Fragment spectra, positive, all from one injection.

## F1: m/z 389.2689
85.0637 8 C5H9O+
86.0589 11
115.0876 8
124.0776 8
126.0195 12
127.1063 9
131.0855 11 C10H11+
141.0488 13
159.1159 13 C12H15+
170.1030 9
197.1255 10
210.1391 8
211.1589 10
219.1902 10
227.1687 9
229.1556 10
230.1969 9
245.0902 11
245.1618 8
251.1693 8
257.1672 8
294.2346 8
307.2340 10
309.1826 9 C21H25O2+ loss of C3H12O2
324.1476 12
325.1960 9
325.2505 95 C23H33O+ loss of CH2O2 + H2O
326.2612 29 C23H34O+•
335.2383 11
336.2460 9
353.2451 41 C24H33O2+ loss of 2 H2O
354.2679 9
371.2561 100 C24H35O3+ loss of H2O
372.2554 35
373.2531 9
387.2314 15
Result: The ion is C24H37O4+. Estimated probability 0.94. Elutes at 4.0 min.
Candidates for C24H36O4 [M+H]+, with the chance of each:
- 3,12-Diketocholanic acid, CC(CCC(=O)O)C1CCC2C3CCC4CC(=O)CCC4(C)C3CC(=O)C12C, p=0.21
- 7,12-Dioxo-5beta-cholan-24-oic acid, CC(CCC(=O)O)C1CCC2C3C(=O)CC4CCCCC4(C)C3CC(=O)C12C, p=0.06
- 3,7-Diketocholanic acid, CC(CCC(=O)O)C1CCC2C3C(=O)CC4CC(=O)CCC4(C)C3CCC12C, p=0.03
- not listed, p=0.70

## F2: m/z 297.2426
96.0858 6
97.0251 6
98.9734 5
99.0800 18 C6H11O+ loss of C12H22O2
100.0863 5
103.0775 4
123.1155 5
125.0140 6
130.0300 5
131.0387 4
148.1264 9
149.0985 5
159.1191 4
163.1468 9 C12H19+ loss of C6H14O3
167.1007 6
167.1384 12
175.1483 5
177.1610 5
189.1141 12
191.1858 5
203.1310 7
203.1788 7 C15H23+ loss of C3H10O3
232.0968 6
233.2309 7
247.2323 5
249.2310 5
250.9328 5
251.2392 11
261.2264 7
277.2213 6
279.2309 100 C18H31O2+ loss of H2O
280.2364 10
281.2474 5
295.1531 4
295.2212 4
297.2440 32 precursor
Result: The ion is C18H33O3+. Estimated probability 1.00. Elutes at 4.1 min.

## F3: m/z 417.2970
82.0735 6
86.0715 5
106.0481 40
107.0537 9
116.0355 8
117.0664 5 C4H9N2O2+
129.0406 5
145.0598 52 C5H9N2O3+
157.0185 5
163.0707 44 C5H11N2O4+
163.1371 4
165.0961 5
167.0426 5
187.0715 5 C7H11N2O4+
192.0743 5
219.2044 14
237.1472 4
237.2199 46 C16H29O+ loss of C5H12N2O5
256.2333 6
266.2470 25 C17H32NO+ loss of C4H9NO5
280.1570 5
284.2138 4
284.2579 9 C17H34NO2+ loss of C4H7NO4
294.2426 12 C18H32NO2+ loss of C3H9NO4
301.1843 5
309.1425 5
312.2541 100 C18H34NO3+ loss of C3H7NO3
313.2546 30
381.2764 25
381.3382 5
383.3297 6
399.2843 66 C21H39N2O5+ loss of H2O
400.2852 29
401.3018 4
404.1853 6
415.1868 5
Result: Likely formula C21H40N2O6 ([M+H]+, ion C21H41N2O6+). Likely class: Carboxylic acids and derivatives. Estimated probability 0.96. Elutes at 4.5 min.
Candidates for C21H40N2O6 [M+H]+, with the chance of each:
- CCCCCCCCCCCCCC(O)CC(=O)NCC(=O)NC(CO)C(=O)O (in silico), p=0.20
- CC(C)CCCCCCCCCCC(O)CC(=O)NCC(=O)NC(CO)C(=O)O (in silico), p=0.04
- not listed, p=0.76

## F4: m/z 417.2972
76.0351 2
83.0854 3
88.0343 2
100.0374 5
106.0497 50 C3H8NO3+
107.0547 2
107.0828 3
115.0746 2
116.0327 3
119.0852 2
121.0621 2
141.0650 2
145.0593 51
163.0707 35 C5H11N2O4+
171.0397 4 C6H7N2O4+
187.0699 11 C7H11N2O4+
219.2090 3
237.2219 35 C16H29O+ loss of C5H12N2O5
238.2216 6
253.0564 2
255.2376 2
266.2505 23
267.2550 2
284.2597 14
294.2410 8 C18H32NO2+ loss of C3H9NO4
312.1926 2
312.2538 100 C18H34NO3+ loss of C3H7NO3
313.2577 21
314.2555 3
381.2725 22 C21H37N2O4+ loss of 2 H2O
382.2906 5
383.2932 2
399.2849 70 C21H39N2O5+ loss of H2O
400.2885 17
401.3007 4
417.2936 5 precursor
Result: Likely formula C21H40N2O6 ([M+H]+, ion C21H41N2O6+). Likely class: Carboxylic acids and derivatives. Estimated probability 0.98. Elutes at 4.5 min.
Candidates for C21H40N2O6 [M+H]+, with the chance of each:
- CCCCCCCCCCCCCC(O)CC(=O)NCC(=O)NC(CO)C(=O)O (in silico), p=0.20
- CC(C)CCCCCCCCCCC(O)CC(=O)NCC(=O)NC(CO)C(=O)O (in silico), p=0.04
- not listed, p=0.76

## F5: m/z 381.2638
95.0859 3
107.0477 3
108.0512 3
109.0601 2
113.0963 4 C7H13O+
121.0638 4 C8H9O+
133.0246 3
133.0647 3
135.0439 5 C8H7O2+
145.0644 11 C10H9O+
147.0800 6 C10H11O+
151.0390 17 C8H7O3+
157.0592 2
161.0965 2
173.0619 4
185.0961 3
187.1136 3
188.1141 2
191.0697 5 C11H11O3+ loss of C11H26O2
201.1258 3
209.0780 2
221.1136 3
233.1539 2
249.1481 4 C15H21O3+ loss of C7H16O2
289.2528 5 C20H33O+ loss of C2H4O4
290.2594 3
299.2390 6
309.1286 2
309.2251 3
317.2526 7
327.2347 5
328.2386 2
345.2423 100 C22H33O3+ loss of 2 H2O
346.2446 21
347.2483 4
363.2560 12
Result: The ion is C22H37O5+. Likely class: Fatty Acyls. Estimated probability 1.00. Elutes at 4.9 min.

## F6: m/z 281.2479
81.0697 31 C6H9+
83.0844 38 C6H11+ loss of C12H22O2
95.0861 10 C7H11+ loss of C11H22O2
97.0651 9 C6H9O+ loss of C12H24O
97.1004 24 C7H13+ loss of C11H20O2
109.1033 12
111.1174 19 C8H15+ loss of C10H18O2
119.0869 9
121.1003 14 C9H13+ loss of C9H20O2
125.1329 13 C9H17+ loss of C9H16O2
133.1004 7 C10H13+ loss of C8H20O2
137.0973 15
149.1341 10
151.1084 10
155.1057 7 C9H15O2+ loss of C9H18
161.1314 17
163.1477 9 C12H19+ loss of C6H14O2
165.1243 16
167.1447 7
175.1470 20
179.1419 16 C12H19O+ loss of C6H14O
179.1795 19 C13H23+ loss of C5H10O2
181.1601 7
183.1413 8
189.1623 12
193.1607 23
194.1616 7
207.1731 20 C14H23O+ loss of C4H10O
208.1827 7
221.2286 11
225.1809 8
245.2259 70 C18H29+ loss of 2 H2O
246.2309 14
263.2366 100 C18H31O+ loss of H2O
264.2432 13
281.2473 25 precursor
Result: The ion is C18H33O2+. Likely class: Fatty Acyls. Estimated probability 1.00. Elutes at 5.0 min.

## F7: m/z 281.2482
81.0701 13 C6H9+
83.0842 12
85.1008 7 C6H13+ loss of C12H20O2
95.0844 11 C7H11+ loss of C11H22O2
97.0992 6
107.0832 9
109.1028 7
111.1183 14
121.0974 9
123.1160 9 C9H15+ loss of C9H18O2
125.1326 9 C9H17+ loss of C9H16O2
135.1126 11
149.1231 9
161.1333 23
163.1469 12 C12H19+ loss of C6H14O2
165.1296 11
167.1457 9
167.1797 7 C12H23+ loss of C6H10O2
168.1514 7
171.1452 10
175.1513 10
179.1450 13
180.1442 7
185.1498 6
189.1600 19
193.1555 21
203.1812 7
207.1720 11
219.2092 7 C16H27+ loss of C2H6O2
221.2268 12 C16H29+ loss of C2H4O2
245.2263 81 C18H29+ loss of 2 H2O
246.2324 12
263.2361 100 C18H31O+ loss of H2O
264.2415 26
279.2332 7
281.2459 17 precursor
Result: The ion is C18H33O2+. Estimated probability 0.96. Elutes at 5.0 min.

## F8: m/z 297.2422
81.0710 11
85.0689 5
97.1002 6 C7H13+
107.0893 4
121.0990 7
123.1198 5
135.1577 5
141.0907 5 C8H13O2+ loss of C10H20O
151.1101 5
164.0815 9
167.1434 5 C11H19O+ loss of C7H14O2
179.1073 5
187.1295 7
188.1492 6
191.1476 6
191.1723 5
195.1432 4
206.1684 4
209.1546 5
220.0856 5
223.1696 5 C14H23O2+ loss of C4H10O
225.1480 7 C13H21O3+ loss of C5H12
241.1932 4
243.2090 14 C18H27+ loss of 3 H2O
257.1321 7
258.1302 4
261.2219 38 C18H29O+ loss of 2 H2O
262.2218 14
263.2248 5
268.1539 7
275.1628 6
277.2045 5
279.1834 4
279.2321 100 C18H31O2+ loss of H2O
280.2368 30
297.2416 16 precursor
Result: The ion is C18H33O3+. Estimated probability 1.00. Elutes at 5.2 min.

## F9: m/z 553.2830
246.1013 3 C16H12N3+
377.1798 3 C24H23F2N2+ loss of C4H12N6O2
379.1894 10 C25H23N4+ loss of C3H12F2N4O2
380.1935 4
393.2119 6
394.2109 6
395.2217 3
407.1861 5 C23H24FN4O2+ loss of C5H11FN4
407.2208 4
408.2352 4
409.2330 7
410.2385 6 C25H30F2N3+ loss of C3H5N5O2
421.2039 16 C24H26FN4O2+ loss of C4H9FN4
422.1868 3 C22H22F2N7+ loss of C6H13NO2
423.2189 8
435.2216 6
436.2208 4
436.2706 4 C25H34N5O2+ loss of C3HF2N3
437.2420 3
451.2175 5
452.2534 9 C27H30N7+ loss of CH5F2NO2
453.2701 4 C23H33N8O2+ loss of C5H2F2
465.2312 7 C24H27F2N8+ loss of C4H8O2
466.2390 4 C26H30F2N5O+ loss of C2H5N3O
481.2914 4
482.2260 4
482.2677 3
494.2346 4 C27H30F2N5O2+ loss of CH5N3
507.2831 3
509.2599 11
510.2530 6 C27H32F2N6O2+•
524.2424 5 C26H30F2N8O2+•
525.2858 12 C27H35F2N8O+ loss of CO
535.2757 6
536.2686 3
553.2820 100 precursor
Result: Level 4: C28H34F2N8O2 | [M+H]+. Elutes at 5.3 min.

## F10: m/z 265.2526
79.0536 9 C6H7+ loss of C12H26O
81.0697 19 C6H9+ loss of C12H24O
83.0504 4
83.0843 12
91.0555 5
93.0696 12 C7H9+ loss of C11H24O
94.0717 6
95.0857 23 C7H11+ loss of C11H22O
96.0884 4
97.1007 15 C7H13+ loss of C11H20O
98.1021 6
99.0793 4 C6H11O+ loss of C12H22
107.0873 10
109.1006 19 C8H13+ loss of C10H20O
111.0816 4
111.1160 14 C8H15+ loss of C10H18O
121.1007 23 C9H13+ loss of C9H20O
122.1106 3
123.1171 9 C9H15+ loss of C9H18O
135.1164 23 C10H15+ loss of C8H18O
137.1333 9
138.1369 4
139.1114 8 C9H15O+ loss of C9H18
149.1305 9
151.1497 10
152.1570 3
163.1462 13
165.1616 5
167.1400 3
177.1642 5 C13H21+ loss of C5H12O
191.1809 4
195.1719 5
205.1926 5
247.2427 38 C18H31+ loss of H2O
248.2429 15
265.2513 100 precursor
Result: The ion is C18H33O+. Likely class: Fatty Acyls. Estimated probability 1.00. Elutes at 5.4 min.

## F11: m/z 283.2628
81.0697 27 C6H9+
83.0855 44 C6H11+
85.1010 37 C6H13+ loss of C12H22O2
93.0694 13 C7H9+ loss of C11H26O2
95.0850 26 C7H11+ loss of C11H24O2
97.0643 20 C6H9O+ loss of C12H26O
97.1009 43 C7H13+ loss of C11H22O2
99.1163 8 C7H15+ loss of C11H20O2
107.0851 17 C8H11+ loss of C10H24O2
109.1006 24 C8H13+ loss of C10H22O2
111.0802 23 C7H11O+ loss of C11H24O
111.1167 22 C8H15+ loss of C10H20O2
115.0748 14 C6H11O2+ loss of C12H24
121.1001 30 C9H13+ loss of C9H22O2
123.1163 12 C9H15+ loss of C9H20O2
125.0957 27 C8H13O+ loss of C10H22O
125.1318 8 C9H17+ loss of C9H18O2
129.0900 10 C7H13O2+ loss of C11H22
135.1168 37 C10H15+ loss of C8H20O2
139.1112 34 C9H15O+ loss of C9H20O
143.1064 10 C8H15O2+ loss of C10H20
149.1323 33 C11H17+ loss of C7H18O2
153.1271 30 C10H17O+ loss of C8H18O
157.1218 9 C9H17O2+ loss of C9H18
163.1473 35
167.1431 28 C11H19O+ loss of C7H16O
177.1634 31
181.1587 26 C12H21O+ loss of C6H14O
191.1786 22
195.1741 15 C13H23O+ loss of C5H12O
205.1960 9
209.1900 18 C14H25O+ loss of C4H10O
247.2419 100 C18H31+ loss of 2 H2O
248.2459 18
265.2520 60 C18H33O+ loss of H2O
266.2549 13
Result: The ion is C18H35O2+. Estimated probability 1.00. Elutes at 5.4 min.

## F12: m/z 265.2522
79.0553 8
81.0697 24 C6H9+ loss of C12H24O
83.0870 15
85.1008 5 C6H13+ loss of C12H20O
91.0581 3
93.0720 7
95.0857 17 C7H11+ loss of C11H22O
96.0872 3
97.0656 7
97.1017 20 C7H13+ loss of C11H20O
99.0801 3 C6H11O+ loss of C12H22
107.0865 9
109.1006 9 C8H13+ loss of C10H20O
110.1038 4
111.0841 4
111.1240 4
121.1010 17 C9H13+ loss of C9H20O
123.1147 5
125.0955 3 C8H13O+ loss of C10H20
125.1326 7 C9H17+ loss of C9H16O
135.1138 12
136.1170 5
139.1115 4 C9H15O+ loss of C9H18
141.1257 4
143.1436 4 C9H19O+ loss of C9H14
149.1326 17 C11H17+ loss of C7H16O
151.1485 4 C11H19+ loss of C7H14O
163.1449 12
165.1588 3
177.1632 11 C13H21+ loss of C5H12O
181.1633 3
191.1807 5
209.1922 3
247.2424 55 C18H31+ loss of H2O
248.2435 14
265.2523 100 precursor
Result: The ion is C18H33O+. Likely class: Fatty Acyls. Estimated probability 1.00. Elutes at 5.4 min.

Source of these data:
Source: Homo sapiens
Acquired on: maXis
Method: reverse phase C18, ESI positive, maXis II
Extract: methanol-water (1:1)
Clinical group: healthy
Material: feces
Project: twin study
Accession: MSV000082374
